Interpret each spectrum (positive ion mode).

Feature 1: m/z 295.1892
**+ 0-5%** 95.086 109.065 121.101 125.060 133.101 135.117 [C10H15+] 147.117 [C11H15+] 149.096 163.112 175.112 [C12H15O+] 213.164 221.190 278.183
**++ 5-20%** 81.070 [C6H9+] 111.044 [C6H7O2+] 161.096 [C11H13O+] 203.179 [C15H23+ loss of C2H4O4] 231.174 [C16H23O+ loss of CH2O2 + H2O] 249.185 [C16H25O2+ loss of CH2O2] 295.190 [C17H27O4+ (precursor)]
**+++ 20-50%** 277.179 [C17H25O3+ loss of H2O]
**++++ 50-100%** 137.060 [C8H9O2+]
-> Composition C17H27O4+; not identified further. (p = 0.99). tR 3.5 min.

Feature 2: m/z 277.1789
**+ 0-5%** 69.070 95.085 107.086 109.065 [C7H9O+] 121.101 125.060 135.117 138.063 147.117 [C11H15+] 149.096 161.096 [C11H13O+] 163.112 175.112 179.106 213.164 249.184
**++ 5-20%** 81.070 [C6H9+] 111.044 [C6H7O2+] 203.180 [C15H23+ loss of C2H2O3] 231.174 [C16H23O+ loss of CH2O2] 277.179 [C17H25O3+ (precursor)]
**++++ 50-100%** 137.060 [C8H9O2+]
-> Composition C17H25O3+; not identified further. (p = 1.00). tR 3.5 min.

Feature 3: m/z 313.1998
**+ 0-5%** 95.086 107.085 121.101 [C9H13+] 125.060 133.101 [C10H13+] 135.117 [C10H15+] 138.063 149.096 [C10H13O+] 163.112 213.164
**++ 5-20%** 81.070 [C6H9+] 111.044 [C6H7O2+] 147.117 [C11H15+] 161.096 [C11H13O+] 175.112 203.180 [C15H23+] 231.175 [C16H23O+ loss of CH6O4] 249.185 [C16H25O2+ loss of CH2O2 + H2O] 278.183
**+++ 20-50%** 295.190 [C17H27O4+ loss of H2O]
**++++ 50-100%** 137.060 [C8H9O2+] 277.179 [C17H25O3+ loss of 2 H2O]
-> Composition C17H29O5+; not identified further. (p = 0.99). tR 3.5 min.

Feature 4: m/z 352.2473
**+++ 20-50%** 55.055 [C4H7+] 67.054 [C5H7+] 69.070 [C5H9+] 79.055 [C6H7+] 91.054 [C7H7+] 99.081 [C6H11O+] 105.070 [C8H9+] 109.101 [C8H13+] 119.086 [C9H11+] 123.080 [C8H11O+] 131.086 [C10H11+] 133.102 [C10H13+] 145.102 [C11H13+] 147.117 [C11H15+] 149.097 [C10H13O+] 155.107 [C9H15O2+] 165.128 [C11H17O+]
**++++ 50-100%** 81.070 [C6H9+] 93.070 [C7H9+] 95.086 [C7H11+] 107.085 [C8H11+] 137.096 [C9H13O+]
-> Ion C20H34NO4+, likely [M+NH4]+ of C20H30O4; structure open. (p = 0.89). tR 3.5 min.

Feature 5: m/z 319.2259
**+++ 20-50%** 67.055 [C5H7+] 85.101 [C6H13+] 91.054 [C7H7+] 107.049 [C7H7O+] 107.085 [C8H11+] 113.096 [C7H13O+] 119.085 [C9H11+] 145.101 [C11H13+] 147.117 [C11H15+] 149.096 [C10H13O+] 151.076 [C9H11O2+] 171.117 [C13H15+] 283.205 [C20H27O+ loss of 2 H2O]
**++++ 50-100%** 79.054 [C6H7+] 81.070 [C6H9+] 93.070 [C7H9+] 95.085 [C7H11+] 105.070 [C8H9+] 123.080 [C8H11O+] 131.086 [C10H11+] 301.215 [C20H29O2+ loss of H2O] 319.226 [C20H31O3+ (precursor)]
-> Composition C20H31O3+; not identified further. (p = 1.00). tR 3.6 min.

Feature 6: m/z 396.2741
**+++ 20-50%** 69.070 [C5H9+] 107.049 [C7H7O+] 109.065 [C7H9O+] 109.101 [C8H13+] 117.070 [C9H9+] 129.070 [C10H9+] 135.081 [C9H11O+] 145.101 [C11H13+] 147.117 [C11H15+] 161.096 [C11H13O+] 171.117 [C13H15+]
**++++ 50-100%** 67.054 [C5H7+] 79.054 [C6H7+] 81.070 [C6H9+] 91.054 [C7H7+] 93.070 [C7H9+] 95.085 [C7H11+] 105.070 [C8H9+] 107.085 [C8H11+] 119.085 [C9H11+] 131.085 [C10H11+] 133.101 [C10H13+]
-> Composition C22H38NO5+; not identified further. (p = 1.00). tR 3.6 min.

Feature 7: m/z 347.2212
**+++ 20-50%** 67.055 [C5H7+] 81.070 [C6H9+] 93.070 [C7H9+] 95.085 [C7H11+] 101.060 [C5H9O2+] 107.049 [C7H7O+] 107.085 [C8H11+] 117.070 [C9H9+] 131.085 [C10H11+] 143.086 [C11H11+] 145.101 [C11H13+] 147.117 [C11H15+] 161.132 [C12H17+] 185.132 [C14H17+]
**++++ 50-100%** 79.054 [C6H7+] 91.054 [C7H7+] 105.070 [C8H9+] 111.044 [C6H7O2+] 119.085 [C9H11+] 129.055 [C6H9O3+] 137.060 [C8H9O2+] 189.127 [C13H17O+]
-> Composition C21H31O4+; not identified further. (p = 1.00). tR 3.6 min.

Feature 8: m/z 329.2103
**+++ 20-50%** 73.029 [C3H5O2+] 79.054 [C6H7+] 81.070 [C6H9+] 89.060 93.070 [C7H9+] 95.086 [C7H11+] 105.070 [C8H9+] 117.070 [C9H9+] 119.085 [C9H11+] 129.070 [C10H9+] 131.085 [C10H11+] 133.086 143.085 [C11H11+] 145.101 [C11H13+] 297.184 [C20H25O2+ loss of CH4O]
**++++ 50-100%** 101.060 [C5H9O2+] 107.049 [C7H7O+] 121.065 [C8H9O+] 129.055 [C6H9O3+] 181.086 [C10H13O3+] 185.132 [C14H17+] 329.210 [C21H29O3+ (precursor)]
-> Composition C21H29O3+; not identified further. (p = 1.00). tR 3.6 min.

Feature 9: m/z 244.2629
**+ 0-5%** 67.055 [C5H7+] 69.070 [C5H9+] 81.070 [C6H9+] 86.096 [C5H12N+] 93.070 97.028 105.070 117.070 120.081 143.086 199.148
**++ 5-20%** 57.070 [C4H9+] 71.086 [C5H11+] 85.101 [C6H13+]
**+++ 20-50%** 62.060 [C2H8NO+]
**++++ 50-100%** 244.263 [C15H34NO+ (precursor)]
-> Composition C15H34NO+; not identified further. (p = 1.00). tR 3.6 min.

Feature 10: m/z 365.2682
**++ 5-20%** 67.054 [C5H7+] 79.054 [C6H7+] 123.081 [C8H11O+] 133.101 [C10H13+] 319.263 [C21H35O2+ loss of CH2O2] 365.265 [C22H37O4+ (precursor)]
**+++ 20-50%** 69.070 [C5H9+] 81.070 [C6H9+] 93.070 [C7H9+] 95.086 [C7H11+] 105.070 [C8H9+] 107.085 [C8H11+] 119.086 [C9H11+] 135.117 [C10H15+] 165.128 [C11H17O+] 167.143 [C11H19O+] 245.190 [C17H25O+] 329.247 [C22H33O2+ loss of 2 H2O]
**++++ 50-100%** 57.070 [C4H9+] 85.065 [C5H9O+] 263.200 [C17H27O2+] 347.257 [C22H35O3+ loss of H2O]
-> Composition C22H37O4+; not identified further. (p = 0.92). tR 3.6 min.

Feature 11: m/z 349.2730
**+ 0-5%** 67.055 [C5H7+] 71.086 [C5H11+] 79.054 [C6H7+] 105.070 [C8H9+] 117.070 [C9H9+] 121.101 [C9H13+] 131.086 [C10H11+] 133.101 [C10H13+] 145.101 [C11H13+] 331.262 [C22H35O2+ loss of H2O]
**++ 5-20%** 69.070 [C5H9+] 81.070 [C6H9+] 93.070 [C7H9+] 95.085 [C7H11+] 99.080 [C6H11O+] 107.085 [C8H11+] 109.065 [C7H9O+] 119.085 [C9H11+] 293.210 [C18H29O3+ loss of C4H8]
**+++ 20-50%** 123.080 [C8H11O+]
**++++ 50-100%** 179.143 [C12H19O+] 349.274 [C22H37O3+ (precursor)]
-> Composition C22H37O3+; not identified further. (p = 0.98). tR 3.7 min.

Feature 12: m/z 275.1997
**++ 5-20%** 111.080 [C7H11O+] 171.117 [C13H15+] 183.117 201.127 [C14H17O+ loss of C4H10O]
**+++ 20-50%** 71.049 [C4H7O+] 93.070 [C7H9+] 95.086 [C7H11+] 107.085 [C8H11+] 109.065 [C7H9O+] 119.086 [C9H11+] 121.101 [C9H13+] 131.086 [C10H11+] 133.101 [C10H13+] 137.096 [C9H13O+] 145.101 [C11H13+] 157.101 [C12H13+] 159.117 [C12H15+] 199.148 [C15H19+ loss of C3H8O2] 257.190 [C18H25O+ loss of H2O] 275.200 [C18H27O2+ (precursor)]
**++++ 50-100%** 135.080 [C9H11O+] 173.132 [C13H17+]
-> Composition C18H27O2+; not identified further. Class: Prenol lipids. (p = 1.00). tR 3.7 min.

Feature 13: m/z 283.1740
**+ 0-5%** 81.070 95.086 107.070 109.101 135.117 157.101 181.101 195.117
**++ 5-20%** 73.028 87.044 [C4H7O2+] 169.101 177.112 [C8H17O4+] 239.150 [C10H23O6+ loss of C2H4O] 265.195 283.174 [C12H27O7+ (precursor)]
**+++ 20-50%** 133.086 [C6H13O3+]
**++++ 50-100%** 89.060 [C4H9O2+]
-> Level 3: C12H26O7 | [M+H]+ | Hexaethylene glycol or isomer | OCCOCCOCCOCCOCCOCCO. tR 3.7 min.

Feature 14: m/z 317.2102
**+++ 20-50%** 67.055 [C5H7+] 79.054 [C6H7+] 95.086 [C7H11+] 109.101 [C8H13+] 121.101 [C9H13+] 123.080 [C8H11O+] 129.070 [C10H9+] 133.101 [C10H13+] 135.080 [C9H11O+] 143.086 [C11H11+] 169.101 [C13H13+]
**++++ 50-100%** 81.070 [C6H9+] 91.054 [C7H7+] 93.070 [C7H9+] 105.070 [C8H9+] 107.085 [C8H11+] 117.070 [C9H9+] 119.085 [C9H11+] 131.086 [C10H11+] 145.101 [C11H13+] 299.200 [C20H27O2+ loss of H2O] 317.211 [C20H29O3+ (precursor)]
-> Ion formula probably C20H29O3+. (p = 0.81). tR 3.7 min.

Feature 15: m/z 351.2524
**++ 5-20%** 91.054 [C7H7+] 107.085 [C8H11+] 111.044 [C6H7O2+] 121.065 [C8H9O+] 131.085 [C10H11+] 133.101 [C10H13+] 149.096 [C10H13O+] 273.221 [C19H29O+ loss of C2H6O3]
**+++ 20-50%** 69.070 [C5H9+] 79.054 [C6H7+] 93.070 [C7H9+] 97.065 [C6H9O+] 105.070 [C8H9+] 119.086 [C9H11+] 125.060 [C7H9O2+] 137.060 [C8H9O2+] 301.215 [C20H29O2+ loss of CH6O2]
**++++ 50-100%** 67.055 [C5H7+] 81.070 [C6H9+] 95.085 [C7H11+] 139.075 [C8H11O2+] 167.070 [C9H11O3+]
-> Composition C21H35O4+; not identified further. (p = 1.00). tR 3.8 min.

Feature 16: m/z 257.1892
**++ 5-20%** 81.070 [C6H9+] 89.060 93.070 [C7H9+] 95.086 [C7H11+] 107.086 [C8H11+] 109.101 [C8H13+] 119.086 [C9H11+] 133.101 [C10H13+] 135.080 [C9H11O+] 145.101 [C11H13+] 159.117 [C12H15+ loss of C6H10O] 183.117 [C14H15+ loss of C4H10O] 197.132 [C15H17+ loss of C3H8O] 213.164 [C16H21+ loss of C2H4O] 224.125 233.130
**+++ 20-50%** 121.101 [C9H13+] 157.101 [C12H13+] 173.133 [C13H17+ loss of C5H8O] 199.148 [C15H19+ loss of C3H6O] 239.179 [C18H23+ loss of H2O]
**++++ 50-100%** 257.190 [C18H25O+ (precursor)]
-> Composition C18H25O+; not identified further. (p = 1.00). tR 3.8 min.

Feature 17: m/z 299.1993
**++ 5-20%** 81.070 [C6H9+] 87.044 [C4H7O2+] 89.060 93.070 [C7H9+] 95.085 [C7H11+] 105.070 [C8H9+] 119.085 [C9H11+] 129.070 [C10H9+] 131.086 [C10H11+] 133.101 [C10H13+] 143.086 [C11H11+] 145.101 [C11H13+] 157.101 [C12H13+] 169.101 [C13H13+] 183.117 [C14H15+] 185.132 [C14H17+] 197.132 [C15H17+] 199.148 [C15H19+] 263.179 [C20H23+ loss of 2 H2O] 281.190 [C20H25O+ loss of H2O]
**+++ 20-50%** 171.117 [C13H15+]
**++++ 50-100%** 299.200 [C20H27O2+ (precursor)]
-> Composition C20H27O2+; not identified further. (p = 1.00). tR 3.8 min.

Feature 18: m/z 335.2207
**++ 5-20%** 121.101 [C9H13+] 161.096 [C11H13O+] 171.116 [C13H15+]
**+++ 20-50%** 67.055 [C5H7+] 79.054 [C6H7+] 81.070 [C6H9+] 91.054 [C7H7+] 93.070 [C7H9+] 95.086 [C7H11+] 105.070 [C8H9+] 107.085 [C8H11+] 109.065 [C7H9O+] 117.070 [C9H9+] 119.085 [C9H11+] 127.075 [C7H11O2+] 129.070 [C10H9+] 131.086 [C10H11+] 133.101 [C10H13+] 145.101 [C11H13+] 147.117 [C11H15+] 299.200 [C20H27O2+ loss of 2 H2O]
**++++ 50-100%** 99.080 [C6H11O+]
-> Composition C20H31O4+; not identified further. (p = 1.00). tR 3.8 min.

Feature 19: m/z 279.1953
**+++ 20-50%** 56.965 67.054 [C5H7+] 69.070 [C5H9+] 81.070 [C6H9+] 93.070 [C7H9+] 95.086 [C7H11+] 107.085 [C8H11+] 109.101 [C8H13+] 111.044 [C6H7O2+] 121.101 [C9H13+] 124.052 [C7H8O2+•] 135.117 [C10H15+] 149.023 205.195 [C15H25+ loss of C2H2O3] 220.148 229.153 233.190 [C16H25O+ loss of CH2O2] 238.158 247.163 279.197 [C17H27O3+ (precursor)]
**++++ 50-100%** 125.060 [C7H9O2+] 251.200 [C16H27O2+ loss of CO]
-> Composition C17H27O3+; not identified further. (p = 0.96). tR 3.9 min.

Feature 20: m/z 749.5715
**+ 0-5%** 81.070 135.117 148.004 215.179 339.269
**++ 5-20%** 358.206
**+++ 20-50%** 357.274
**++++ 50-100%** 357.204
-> No confident match or formula. tR 4.0 min.

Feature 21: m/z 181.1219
**++ 5-20%** 55.055 [C4H7+] 56.965 57.070 [C4H9+] 67.054 [C5H7+] 79.054 [C6H7+] 81.070 [C6H9+] 83.049 [C5H7O+ loss of C6H10O] 95.085 [C7H11+ loss of C4H6O2] 111.968 119.085 [C9H11+ loss of C2H6O2] 121.065 [C8H9O+ loss of C3H8O] 135.080 [C9H11O+ loss of C2H6O]
**+++ 20-50%** 93.070 [C7H9+ loss of C4H8O2] 107.085 [C8H11+ loss of C3H6O2] 125.060 [C7H9O2+ loss of C4H8] 135.117 [C10H15+ loss of CH2O2] 140.068 145.101 [C11H13+ loss of 2 H2O] 163.112 [C11H15O+ loss of H2O] 181.122 [C11H17O2+ (precursor)]
**++++ 50-100%** 111.044 [C6H7O2+ loss of C5H10] 121.101 [C9H13+ loss of C2H4O2]
-> Composition C11H17O2+; not identified further. (p = 1.00). tR 4.0 min.

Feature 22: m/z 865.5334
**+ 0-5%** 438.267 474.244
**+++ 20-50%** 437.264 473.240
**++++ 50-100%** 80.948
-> No annotation. tR 4.0 min.

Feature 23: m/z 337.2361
**++ 5-20%** 57.070 [C4H9+] 67.054 [C5H7+] 79.054 [C6H7+] 81.070 [C6H9+] 85.065 [C5H9O+] 85.101 [C6H13+] 93.070 [C7H9+] 95.086 [C7H11+] 105.070 [C8H9+] 107.085 [C8H11+] 113.096 [C7H13O+] 121.101 [C9H13+] 126.022 131.086 [C10H11+] 137.060 [C8H9O2+] 151.075 [C9H11O2+] 171.117 [C13H15+] 235.169 [C15H23O2+] 301.215 [C20H29O2+ loss of 2 H2O]
**+++ 20-50%** 123.080 [C8H11O+] 319.226 [C20H31O3+ loss of H2O]
**++++ 50-100%** 337.237 [C20H33O4+ (precursor)]
-> Composition C20H33O4+; not identified further. (p = 0.99). tR 4.0 min.
Candidates for C20H32O4 [M+H]+, with the chance of each: 6-[2-oxo-5-(3-oxonon-1-enyl)cyclopentyl]hexanoic acid, CCCCCCC(=O)C=CC1CCC(=O)C1CCCCCC(=O)O (0.07); Bicyclo Prostaglandin E1, CCCCC1C(=O)CCC2C(CCCCCCC(=O)O)C(=O)CC12 (0.06); 8-[2-oxo-5-[(E)-3-oxohept-1-enyl]cyclopentyl]octanoic acid, CCCCC(=O)C=CC1CCC(=O)C1CCCCCCCC(=O)O (0.06); not listed (0.81)

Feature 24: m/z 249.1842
**+ 0-5%** 107.085 [C8H11+] 109.101 [C8H13+] 135.080 [C9H11O+] 149.096 [C10H13O+] 151.075 [C9H11O2+ loss of C7H14] 213.164 [C16H21+ loss of 2 H2O] 221.190 [C15H25O+ loss of CO]
**++ 5-20%** 69.070 [C5H9+] 81.070 [C6H9+] 95.085 [C7H11+] 109.065 [C7H9O+] 111.044 [C6H7O2+] 121.101 [C9H13+] 133.101 [C10H13+] 147.117 [C11H15+] 161.096 [C11H13O+ loss of C5H12O] 161.132 [C12H17+ loss of C4H8O2] 175.112 [C12H15O+ loss of C4H10O] 203.179 [C15H23+ loss of CH2O2] 231.174 [C16H23O+ loss of H2O] 249.185 [C16H25O2+ (precursor)]
**++++ 50-100%** 137.060 [C8H9O2+]
-> Composition C16H25O2+; not identified further. (p = 0.99). tR 4.0 min.

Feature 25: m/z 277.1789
**+ 0-5%** 69.070 95.085 107.085 109.065 [C7H9O+] 121.101 125.060 133.101 135.117 138.063 147.117 149.096 165.091 175.112 [C12H15O+] 213.164 249.185
**++ 5-20%** 81.070 [C6H9+] 111.044 [C6H7O2+] 161.096 [C11H13O+] 203.179 [C15H23+ loss of C2H2O3] 231.174 [C16H23O+ loss of CH2O2] 277.179 [C17H25O3+ (precursor)]
**++++ 50-100%** 137.060 [C8H9O2+]
-> Composition C17H25O3+; not identified further. (p = 1.00). tR 4.0 min.

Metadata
Source given for the study: environmental samples
Instrument: Q Exactive
Preparation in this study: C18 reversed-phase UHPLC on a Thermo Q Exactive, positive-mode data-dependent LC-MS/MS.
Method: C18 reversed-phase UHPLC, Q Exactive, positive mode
Project: EMP 500 Metabolomics
Keywords: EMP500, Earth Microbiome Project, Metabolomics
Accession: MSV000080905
